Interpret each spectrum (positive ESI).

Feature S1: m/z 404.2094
105.0702 100 C8H9+
121.0646 88 C8H9O+
93.0713 26
91.0547 17 C7H7+
111.0473 13
129.0558 12
131.0848 11 C10H11+
103.0545 9 C8H7+
106.0746 9
339.2191 9
119.9548 8
397.9749 8
150.9581 8
185.0049 8
135.9735 7
122.0677 7
111.0229 7
117.9562 7
266.9247 6
147.0646 6 C6H11O4+
229.0370 6
254.9591 6
Call: Likely formula C22H26O6 ([M+NH4]+, ion C22H30NO6+). It comes off at 5.4 min.
Structure candidates for C22H26O6 [M+NH4]+, most likely first: Cc1ccc(C2OC3COC(c4ccc(C)cc4)OC3C(C(O)CO)O2)cc1 0.36 | Cc1ccc(C2OCC(C(O)C(O)C3COC(c4ccc(C)cc4)O3)O2)cc1 0.08 | Cc1ccccc1C1OC2COC(c3ccccc3C)OC2C(C(O)CO)O1 0.05 | Cc1ccc(C2OCC(C3OC(c4ccc(C)cc4)OC3C(O)CO)O2)cc1 0.05 | none of these 0.46

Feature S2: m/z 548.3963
548.3931 100 C32H54NO6+ precursor
255.2099 20 C19H27+
530.3829 12 C32H52NO5+ (H2O lost)
161.1314 9 C12H17+
405.2577 6
256.2186 6 C19H28+•
531.3951 5
406.2739 5
494.0025 4
147.1174 3 C11H15+
115.0393 3 C5H7O3+
416.3502 2 C27H46NO2+ (C5H8O4 lost)
126.1283 2 C8H16N+
215.9680 2
330.0226 2
129.0653 2
145.0984 2
114.0917 1 C6H12NO+
199.1484 1 C15H19+
345.1339 1
173.1328 1 C13H17+
267.2113 1 C20H27+
Call: Likely formula C32H53NO6 ([M+H]+, ion C32H54NO6+). Class: Steroids and steroid derivatives. It comes off at 3.4 min.
Structure candidates for C32H53NO6 [M+H]+, most likely first: CC1CCC2(NC1)OC1CC3C4CCC5CC(OC6OCC(O)C(O)C6O)CCC5(C)C4CCC3(C)C1C2C (in silico) 0.19 | none of these 0.81

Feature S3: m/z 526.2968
385.2725 100 C25H37O3+ (C2H8NO4P lost)
386.2771 33
354.2774 30
147.1156 22
98.9852 21
131.0853 19 C10H11+
107.0847 18 C8H11+
91.0577 16
119.0863 15 C9H11+
355.2755 14
171.1131 13
173.1314 12 C13H17+
105.0715 12
175.1455 12
117.0684 12
198.0540 12 C12H8NO2+
184.0712 12
121.1033 11
195.1155 11 C15H15+
133.1035 10
481.2271 10
317.1794 10
Call: Ion formula C27H45NO7P+; adduct and structure open. Class: Glycerophospholipids. It comes off at 6.8 min.

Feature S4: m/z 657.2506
325.1059 100 C19H17O5+
351.0844 60 C20H15O6+
307.0952 37 C19H15O4+
380.1103 35
326.1082 34
460.1670 24 C34H22NO+ (C2H15NO9 lost)
162.0558 24
265.0878 19 C20H11N+•
293.0820 18 C18H13O4+
381.1120 16
270.1121 16 C16H16NO3+
201.0524 16
352.0934 15 C20H16O6+•
308.0993 15
486.1551 13 C28H24NO7+ (C8H13NO3 lost)
145.0694 12
335.0905 12 C20H15O5+
137.0583 10
469.1271 8 C28H21O7+ (C8H16N2O3 lost)
416.3553 7
337.1119 7 C13H21O10+
299.0903 6 C17H15O5+
Call: Likely formula C36H36N2O10 ([M+H]+, ion C36H37N2O10+). It comes off at 3.2 min.
Structure candidates for C36H36N2O10 [M+H]+, most likely first: COc1cc(C2Oc3c(OC)cc(C=CC(=O)NCC(O)c4ccc(O)cc4)cc3C2C(=O)NCC(O)c2ccc(O)cc2)ccc1O (in silico) 0.20 | none of these 0.80

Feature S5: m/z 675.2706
675.2656 100 C33H36FN8O7+ precursor
644.2460 26 C32H33FN8O6+•
657.2573 18 C33H34FN8O6+ (H2O lost)
645.2490 16
643.2406 16 C32H32FN8O6+ (CH4O lost)
658.2578 10
646.2464 6
497.1815 5
557.2087 4
673.3381 4
659.2551 3
647.2458 3 C32H34FN7O7+•
558.2056 3
616.2172 2 C32H31FN5O7+ (CH5N3 lost)
617.2046 2
498.1956 2
512.1999 2
556.1960 2
660.2574 2
630.2324 1
633.2425 1 C32H34FN6O7+ (CH2N2 lost)
542.1738 1
Call: C33H36FN8O7+ fits the precursor and fragments; [M+H]+ of C33H35FN8O7. Structure not assigned. It comes off at 5.5 min.

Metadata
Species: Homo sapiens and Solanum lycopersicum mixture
Mass spectrometer: maXis
Extract: 70/30 methanol/water, SPE Oasis HLB
Material: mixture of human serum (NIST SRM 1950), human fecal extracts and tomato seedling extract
Serum percent: 50
Study: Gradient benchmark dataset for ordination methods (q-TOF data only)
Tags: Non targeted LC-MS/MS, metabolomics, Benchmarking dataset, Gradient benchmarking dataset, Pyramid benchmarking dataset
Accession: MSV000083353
